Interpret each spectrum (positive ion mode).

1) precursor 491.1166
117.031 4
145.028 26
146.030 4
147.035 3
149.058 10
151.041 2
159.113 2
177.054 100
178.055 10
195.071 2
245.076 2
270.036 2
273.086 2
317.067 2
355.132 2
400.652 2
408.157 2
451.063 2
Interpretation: Composition C23H23O12+; not identified further. Observed at 173 s.
Peaks: 145.028 = C9H5O2+; 149.058 = C9H9O2+; 177.054 = C10H9O3+

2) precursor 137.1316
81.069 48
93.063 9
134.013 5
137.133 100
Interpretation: Composition C10H17+; not identified further. May be an in-source fragment. Observed at 319 s.
Peaks: 81.069 = C6H9+; 137.133 = C10H17+ precursor

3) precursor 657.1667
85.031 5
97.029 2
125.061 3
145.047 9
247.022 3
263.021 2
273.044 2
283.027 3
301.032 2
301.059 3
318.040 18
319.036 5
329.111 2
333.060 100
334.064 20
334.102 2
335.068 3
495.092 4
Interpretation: Ion C28H33O18+, likely [M+H]+ of C28H32O18; structure open. Observed at 119 s.
Peaks: 333.060 = C16H13O8+

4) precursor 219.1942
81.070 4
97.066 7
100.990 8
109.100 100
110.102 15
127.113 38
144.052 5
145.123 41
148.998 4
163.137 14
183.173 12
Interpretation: Ion C12H27O3+, likely [M+H]+ of C12H26O3; structure open. Observed at 220 s.
Peaks: 97.066 = C6H9O+; 109.100 = C8H13+; 145.123 = C8H17O2+; 183.173 = C12H23O+

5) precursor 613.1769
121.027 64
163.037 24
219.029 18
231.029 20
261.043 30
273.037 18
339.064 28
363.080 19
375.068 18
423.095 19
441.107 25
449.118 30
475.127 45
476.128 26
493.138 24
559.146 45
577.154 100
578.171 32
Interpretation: Ion C27H33O16+, likely [M+H]+ of C27H32O16; structure open. Observed at 92 s.
Chance of each structure for C27H32O16 [M+H]+: O=C(CC(=O)c1c(O)c(C2OC(CO)C(O)C(O)C2O)c(O)c(C2OC(CO)C(O)C(O)C2O)c1O)c1ccc(O)cc1: 0.21; Hydroxysafflor Yellow A, O=C1C(=C(O)C=Cc2ccc(O)cc2)C(O)=C(C2OC(CO)C(O)C(O)C2O)C(=O)C1(O)C1OC(CO)C(O)C(O)C1O: 0.15; O=C1CC(O)(c2ccc(O)cc2)Oc2c1c(O)c(C1OC(CO)C(O)C(O)C1O)c(O)c2C1OC(CO)C(O)C(O)C1O: 0.13; something else: 0.51
Peaks: 121.027 = C7H5O2+; 163.037 = C9H7O3+; 219.029 = C11H7O5+; 231.029 = C12H7O5+; 261.043 = C6H13O11+; 273.037 = C14H9O6+; 375.068 = C18H15O9+; 423.095 = C12H23O16+; 449.118 = C25H21O8+; 475.127 = C16H27O16+; 559.146 = C27H27O13+; 577.154 = C27H29O14+

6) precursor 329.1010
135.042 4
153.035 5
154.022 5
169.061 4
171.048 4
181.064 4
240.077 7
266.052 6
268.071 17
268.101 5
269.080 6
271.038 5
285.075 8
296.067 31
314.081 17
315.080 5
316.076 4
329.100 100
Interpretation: Ion C18H17O6+, likely [M+H]+ of C18H16O6; structure open. Observed at 366 s.
Peaks: 135.042 = C8H7O2+; 181.064 = C13H9O+; 269.080 = C16H13O4+; 285.075 = C16H13O5+; 329.100 = C18H17O6+ precursor

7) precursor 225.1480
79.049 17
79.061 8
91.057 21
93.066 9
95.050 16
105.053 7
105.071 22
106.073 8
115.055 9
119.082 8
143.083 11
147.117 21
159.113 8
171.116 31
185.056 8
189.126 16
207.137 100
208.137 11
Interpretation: Composition C13H21O3+; not identified further. Observed at 303 s.
Chance of each structure for C13H20O3 [M+H]+: CC(=O)C=CC12OC1(C)CC(O)CC2(C)C: 0.10; something else: 0.90
Peaks: 95.050 = C6H7O+; 105.071 = C8H9+; 115.055 = C9H7+; 147.117 = C11H15+; 171.116 = C13H15+; 189.126 = C13H17O+; 207.137 = C13H19O2+

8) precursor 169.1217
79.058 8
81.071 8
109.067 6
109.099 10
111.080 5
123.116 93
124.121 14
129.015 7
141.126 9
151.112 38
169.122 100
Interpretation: Composition C10H17O2+; not identified further. Observed at 318 s.
Peaks: 81.071 = C6H9+; 111.080 = C7H11O+; 123.116 = C9H15+; 141.126 = C9H17O+; 151.112 = C10H15O+; 169.122 = C10H17O2+ precursor

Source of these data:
Organism or sample type: Citrus sinensis
MS platform: maXis 4G
Material: leaf
Extract: ethanol (100%)
Dataset: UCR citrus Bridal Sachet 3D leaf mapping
